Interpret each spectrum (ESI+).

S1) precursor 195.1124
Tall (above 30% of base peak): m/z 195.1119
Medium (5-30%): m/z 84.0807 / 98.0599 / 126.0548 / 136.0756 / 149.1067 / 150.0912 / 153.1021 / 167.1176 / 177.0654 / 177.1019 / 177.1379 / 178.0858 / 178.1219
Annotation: The ion is C10H15N2O2+. tR 83 s.
Peak assignments: m/z 84.0807 C5H10N+ loss of C5H5NO2; m/z 98.0599 C5H8NO+ loss of C5H7NO; m/z 126.0548 C6H8NO2+ loss of C4H7N; m/z 136.0756 C8H10NO+ loss of C2H5NO; m/z 149.1067 C9H13N2+ loss of CH2O2; m/z 150.0912 C9H12NO+ loss of CH3NO; m/z 153.1021 C8H13N2O+ loss of C2H2O; m/z 167.1176 C9H15N2O+ loss of CO; m/z 177.1019 C10H13N2O+ loss of H2O; m/z 178.0858 C10H12NO2+ loss of NH3; m/z 195.1119 precursor

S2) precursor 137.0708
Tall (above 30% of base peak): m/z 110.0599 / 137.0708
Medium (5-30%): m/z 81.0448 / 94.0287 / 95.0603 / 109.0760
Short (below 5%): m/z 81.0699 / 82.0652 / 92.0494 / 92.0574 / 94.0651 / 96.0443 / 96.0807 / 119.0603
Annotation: The ion is C7H9N2O+. tR 86 s.
Peak assignments: m/z 81.0448 C4H5N2+ loss of C3H4O; m/z 81.0699 C6H9+ loss of CN2O; m/z 82.0652 C5H8N+ loss of C2HNO; m/z 92.0494 C6H6N+ loss of CH3NO; m/z 94.0287 C5H4NO+ loss of C2H5N; m/z 94.0651 C6H8N+ loss of HNCO; m/z 95.0603 C5H7N2+ loss of C2H2O; m/z 96.0443 C5H6NO+ loss of C2H3N; m/z 109.0760 C6H9N2+ loss of CO; m/z 110.0599 C6H8NO+ loss of HCN; m/z 119.0603 C7H7N2+ loss of H2O; m/z 137.0708 precursor

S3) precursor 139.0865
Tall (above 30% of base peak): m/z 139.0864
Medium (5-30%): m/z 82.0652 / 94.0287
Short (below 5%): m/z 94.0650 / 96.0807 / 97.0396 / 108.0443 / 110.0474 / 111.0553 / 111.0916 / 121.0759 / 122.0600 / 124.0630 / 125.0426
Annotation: The ion is C7H11N2O+. tR 87 s.
Peak assignments: m/z 82.0652 C5H8N+ loss of C2H3NO; m/z 94.0287 C5H4NO+ loss of C2H7N; m/z 94.0650 C6H8N+ loss of CH3NO; m/z 96.0807 C6H10N+ loss of HNCO; m/z 97.0396 C4H5N2O+ loss of C3H6; m/z 108.0443 C6H6NO+ loss of CH5N; m/z 110.0474 C5H6N2O+•; m/z 111.0553 C5H7N2O+ loss of C2H4; m/z 111.0916 C6H11N2+ loss of CO; m/z 121.0759 C7H9N2+ loss of H2O; m/z 122.0600 C7H8NO+ loss of NH3; m/z 124.0630 C6H8N2O+•; m/z 139.0864 precursor
Structure candidates for C7H10N2O [M+H]+, most likely first: 0.10 2-methyl-5-prop-2-enyl-4H-pyrazol-3-one, C=CCC1=NN(C)C(=O)C1; 0.04 3,6-dimethyl-4-methylidene-1H-pyrimidin-2-one, C=C1C=C(C)NC(=O)N1C; 0.04 1-methyl-4,5-dimethylidene-1,3-diazinan-2-one, C=C1CN(C)C(=O)NC1=C; 0.82 not listed

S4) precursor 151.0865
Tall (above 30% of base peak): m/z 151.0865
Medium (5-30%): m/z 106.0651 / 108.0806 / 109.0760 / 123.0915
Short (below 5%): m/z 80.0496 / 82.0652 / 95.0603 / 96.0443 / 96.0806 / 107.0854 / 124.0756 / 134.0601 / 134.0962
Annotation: The ion is C8H11N2O+. tR 88 s.
Peak assignments: m/z 80.0496 C5H6N+ loss of C3H5NO; m/z 82.0652 C5H8N+ loss of C3H3NO; m/z 95.0603 C5H7N2+ loss of C3H4O; m/z 96.0443 C5H6NO+ loss of C3H5N; m/z 96.0806 C6H10N+ loss of C2HNO; m/z 106.0651 C7H8N+ loss of CH3NO; m/z 108.0806 C7H10N+ loss of HNCO; m/z 109.0760 C6H9N2+ loss of C2H2O; m/z 123.0915 C7H11N2+ loss of CO; m/z 124.0756 C7H10NO+ loss of HCN; m/z 134.0601 C8H8NO+ loss of NH3; m/z 151.0865 precursor

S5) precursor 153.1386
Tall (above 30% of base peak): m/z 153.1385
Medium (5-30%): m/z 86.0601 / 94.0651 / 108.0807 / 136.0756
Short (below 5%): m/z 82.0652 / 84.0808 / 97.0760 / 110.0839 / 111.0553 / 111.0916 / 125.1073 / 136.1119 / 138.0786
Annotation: The ion is C9H17N2+. tR 88 s.
Peak assignments: m/z 82.0652 C5H8N+ loss of C4H9N; m/z 84.0808 C5H10N+ loss of C4H7N; m/z 94.0651 C6H8N+ loss of C3H9N; m/z 97.0760 C5H9N2+ loss of C4H8; m/z 108.0807 C7H10N+ loss of C2H7N; m/z 111.0916 C6H11N2+ loss of C3H6; m/z 125.1073 C7H13N2+ loss of C2H4; m/z 136.1119 C9H14N+ loss of NH3; m/z 153.1385 precursor

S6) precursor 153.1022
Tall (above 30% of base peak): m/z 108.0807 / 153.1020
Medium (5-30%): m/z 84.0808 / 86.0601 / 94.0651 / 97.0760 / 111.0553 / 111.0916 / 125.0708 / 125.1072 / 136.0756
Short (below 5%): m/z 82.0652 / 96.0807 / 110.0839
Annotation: The ion is C8H13N2O+. tR 92 s.
Peak assignments: m/z 82.0652 C5H8N+ loss of C3H5NO; m/z 84.0808 C5H10N+ loss of C3H3NO; m/z 86.0601 C4H8NO+ loss of C4H5N; m/z 94.0651 C6H8N+ loss of C2H5NO; m/z 96.0807 C6H10N+ loss of C2H3NO; m/z 97.0760 C5H9N2+ loss of C3H4O; m/z 108.0807 C7H10N+ loss of CH3NO; m/z 111.0553 C5H7N2O+ loss of C3H6; m/z 111.0916 C6H11N2+ loss of C2H2O; m/z 125.0708 C6H9N2O+ loss of C2H4; m/z 125.1072 C7H13N2+ loss of CO; m/z 136.0756 C8H10NO+ loss of NH3; m/z 153.1020 precursor

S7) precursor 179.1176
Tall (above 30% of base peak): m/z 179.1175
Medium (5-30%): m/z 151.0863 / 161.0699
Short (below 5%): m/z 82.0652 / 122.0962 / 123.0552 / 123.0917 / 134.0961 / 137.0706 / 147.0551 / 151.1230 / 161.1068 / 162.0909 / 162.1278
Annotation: The ion is C10H15N2O+. tR 93 s.
Peak assignments: m/z 82.0652 C5H8N+ loss of C5H7NO; m/z 122.0962 C8H12N+ loss of C2H3NO; m/z 123.0552 C6H7N2O+ loss of C4H8; m/z 123.0917 C7H11N2+ loss of C3H4O; m/z 134.0961 C9H12N+ loss of CH3NO; m/z 137.0706 C7H9N2O+ loss of C3H6; m/z 151.0863 C8H11N2O+ loss of C2H4; m/z 151.1230 C9H15N2+ loss of CO; m/z 161.1068 C10H13N2+ loss of H2O; m/z 162.0909 C10H12NO+ loss of NH3; m/z 179.1175 precursor

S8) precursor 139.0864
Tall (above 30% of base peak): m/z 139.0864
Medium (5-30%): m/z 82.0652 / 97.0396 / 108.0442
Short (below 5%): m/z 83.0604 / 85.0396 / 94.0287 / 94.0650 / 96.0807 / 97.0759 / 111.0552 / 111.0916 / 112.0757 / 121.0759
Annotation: The ion is C7H11N2O+. tR 94 s.
Peak assignments: m/z 82.0652 C5H8N+ loss of C2H3NO; m/z 83.0604 C4H7N2+ loss of C3H4O; m/z 85.0396 C3H5N2O+ loss of C4H6; m/z 94.0287 C5H4NO+ loss of C2H7N; m/z 94.0650 C6H8N+ loss of CH3NO; m/z 96.0807 C6H10N+ loss of HNCO; m/z 97.0396 C4H5N2O+ loss of C3H6; m/z 108.0442 C6H6NO+ loss of CH5N; m/z 111.0552 C5H7N2O+ loss of C2H4; m/z 111.0916 C6H11N2+ loss of CO; m/z 139.0864 precursor

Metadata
Sample origin: Homo sapiens
Instrument: Q Exactive
This injection: method: C18 reverse phase, ESI positive, Q Exactive; extract: methanol-water (1:1); clinical group: no disease reported; material: tooth powder
Study: phase2 1000 teeth
